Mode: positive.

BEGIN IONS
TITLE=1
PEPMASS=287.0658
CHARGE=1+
140.0474 50
168.0441 60 C11H6NO+
184.0728 32
185.0712 133 C11H9N2O+
186.0575 49
195.0558 96
196.0392 161
197.0427 51
201.0428 49
213.0655 678 C12H9N2O2+ loss of C2H2O3
214.0495 123 C12H8NO3+ loss of C2H3NO2
223.0516 148
224.0370 46
228.1340 32
229.1309 35
241.0571 165
242.0565 93
243.0607 36
269.0547 999 C14H9N2O4+ loss of H2O
270.0540 312
271.0617 89
285.0740 113
END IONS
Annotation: C14H11N2O5+; most likely C14H10N2O5 as [M+H]+. No structure assigned. Retention time: 242 s.
Ranked candidates for C14H10N2O5 [M+H]+: Cinnabarin, Nc1c(C(=O)O)c2nc3c(CO)cccc3oc-2cc1=O (43%); O=C(O)c1cccc2[nH]c(-c3ccc(O)c(O)c3O)nc12 (10%); Nc1c(CO)c2nc3c(C(=O)O)cccc3oc-2cc1=O (3%); something else (44%)

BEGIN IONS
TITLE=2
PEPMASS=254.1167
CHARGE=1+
110.0941 46
115.0545 59 C9H7+
120.0899 53
144.0227 54
155.0820 50
165.0703 201 C13H9+ loss of C3H7NO2
166.0590 115
166.0799 94
168.0778 63
170.0927 69
175.1262 56
180.0765 51
181.0282 46
181.0878 63
181.1036 87
182.0982 51
192.0797 78 C14H10N+ loss of C2H6O2
193.0880 520 C14H11N+•
195.1049 47
206.0708 46
206.0949 52 C15H12N+ loss of CH4O2
207.1060 67
208.0744 70 C14H10NO+ loss of C2H6O
208.1109 719 C15H14N+ loss of CH2O2
209.1151 111
210.1271 74 C15H16N+ loss of CO2
248.9650 48
254.1176 999 precursor
END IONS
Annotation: Ion formula C16H16NO2+; adduct and structure open. Retention time: 106 s.

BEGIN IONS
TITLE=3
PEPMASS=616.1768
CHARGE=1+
126.0646 11
141.1259 17
142.0260 11
208.1059 12
224.9607 11
253.1509 11
310.1726 13
454.5472 11
481.2232 11
498.1458 22
509.8235 11
520.3442 12
524.3055 12
529.3159 12
555.1628 20
556.1749 12
557.1638 332
558.0125 11
558.1643 116
559.1657 33
587.6707 11
593.2982 11
596.3226 13
598.1667 18 C30H25FN7O4S+ loss of H2O
614.1757 61
614.2693 18
614.3726 20
616.1754 999 precursor
END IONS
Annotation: Level 4: C30H26FN7O5S | [M+H]+. Retention time: 337 s.

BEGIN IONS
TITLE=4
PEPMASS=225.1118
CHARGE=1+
81.0713 76
91.0536 519 C7H7+
93.0557 94
105.0698 166 C8H9+
107.0847 227 C8H11+
109.0633 111
110.0589 108
115.0528 105
117.0696 134 C9H9+
119.0854 999 C9H11+
121.0997 86
125.0580 134
126.0888 78
133.1014 184 C10H13+ loss of C2H4O4
137.0966 478 C9H13O+ loss of C3H4O3
143.0002 74
145.0645 117 C10H9O+ loss of C2H8O3
147.0834 274
148.0795 73
161.0984 114
167.0704 256 C9H11O3+ loss of C3H6O
172.0964 73
179.1050 76
184.1015 73
186.0694 78
204.0911 74
216.0994 78
223.0233 73
END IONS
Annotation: Ion formula C12H17O4+; adduct and structure open. Retention time: 177 s.

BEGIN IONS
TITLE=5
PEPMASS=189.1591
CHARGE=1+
84.0808 999 C5H10N+
85.0835 59
86.0616 380
100.0402 65
100.0732 51
100.1085 50
103.0934 81
116.0684 82
118.9176 104
123.0793 56
128.0732 46
130.0853 353 C6H12NO2+ loss of C3H9N
132.0632 105
136.9327 171
142.0852 81
144.1389 354 C8H18NO+ loss of CH3NO
150.0889 50
154.9155 52
154.9434 200
170.1224 46
172.9534 45
177.9709 54
END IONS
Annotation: Ion formula C9H21N2O2+; adduct and structure open. Likely class: Carboxylic acids and derivatives. Retention time: 14 s.

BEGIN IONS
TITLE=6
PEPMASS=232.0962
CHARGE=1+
110.0589 999 C6H8NO+
111.0596 80
115.0552 106
116.0567 113
121.0278 671 C7H5O2+
122.0308 234
123.0423 92
127.0548 79 C10H7+
128.0615 218 C10H8+•
129.0670 106
138.0545 231 C7H8NO2+ loss of C6H6O
139.0509 78
144.0571 351 C10H8O+•
152.0575 132
153.0673 90
157.0676 290
157.0991 178
158.0678 111
159.0768 178
168.0855 119
169.0766 86
170.0850 101
184.0765 84
185.0816 195
186.0905 527 C12H12NO+ loss of CH2O2
187.0968 101
213.0823 142
214.0889 180
END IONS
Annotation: Ion formula C13H14NO3+; adduct and structure open. Retention time: 198 s.

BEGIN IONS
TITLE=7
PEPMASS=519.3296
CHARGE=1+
119.0851 312 C9H11+
121.0999 285 C9H13+
128.0695 578
145.1016 739 C11H13+
147.1152 605
157.1010 305 C12H13+
159.1170 921 C12H15+
161.1333 490
171.1131 327
173.1302 957
175.1479 776 C13H19+
183.1170 351 C14H15+
185.1308 897
187.1478 999 C14H19+
189.1286 302
189.1618 361
199.1471 879 C15H19+
201.1626 546 C15H21+
203.1428 416 C14H19O+
205.1545 338
217.1591 423
221.1532 493 C14H21O2+
233.1530 352 C15H21O2+
245.1520 378 C16H21O2+
419.2946 445 C29H39O2+
437.3032 706 C29H41O3+ loss of CH6O4
439.3149 342
455.3173 420
END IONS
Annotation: C30H47O7+; most likely C30H46O7 as [M+H]+. No structure assigned. Likely class: Prenol lipids. Retention time: 277 s.

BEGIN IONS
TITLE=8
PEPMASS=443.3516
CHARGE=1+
95.0865 293
107.0852 419 C8H11+
109.1004 270 C8H13+
119.0853 258 C9H11+
121.1000 637 C9H13+
133.1014 673 C10H13+
135.1162 267 C10H15+
145.0982 409
147.1164 485 C11H15+
149.1314 589 C11H17+
159.1169 290 C12H15+
161.1321 779 C12H17+
163.1467 403 C12H19+
173.1315 560 C13H17+
175.1479 680 C13H19+
177.1626 478 C13H21+
185.1321 258 C14H17+
187.1462 721
189.1632 999 C14H21+
191.1784 296 C14H23+
201.1631 733 C15H21+
203.1781 507 C15H23+
205.1563 248
215.1766 327
219.1757 245
227.1782 287
407.3312 527 C29H43O+ loss of 2 H2O
425.3416 583 C29H45O2+ loss of H2O
END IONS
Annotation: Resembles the [M+H]+ spectrum of a known compound (C=C(C)C1CCC2(C(=O)O)CCC3(C)C(CCC4C5(C)CCC(=O)C(C)(C)C5C(O)CC43C)C12, m/z 471.3469); the precursor differs by -CO. So [M+H]+ of C29H46O3. Treat the relationship as a lead only. Retention time: 452 s.

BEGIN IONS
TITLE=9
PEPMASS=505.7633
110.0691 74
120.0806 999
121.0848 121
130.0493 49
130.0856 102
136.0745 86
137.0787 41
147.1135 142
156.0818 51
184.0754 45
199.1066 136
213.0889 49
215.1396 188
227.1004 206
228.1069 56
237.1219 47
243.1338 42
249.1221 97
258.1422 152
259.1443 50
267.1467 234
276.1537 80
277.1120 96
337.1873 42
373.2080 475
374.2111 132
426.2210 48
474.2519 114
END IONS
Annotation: Unknown. Retention time: 202 s.

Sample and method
Sample origin: Mus musculus
MS platform: impact
Extract: methanol-water (1:1)
Health: healthy
Material: caecum tissue
Method: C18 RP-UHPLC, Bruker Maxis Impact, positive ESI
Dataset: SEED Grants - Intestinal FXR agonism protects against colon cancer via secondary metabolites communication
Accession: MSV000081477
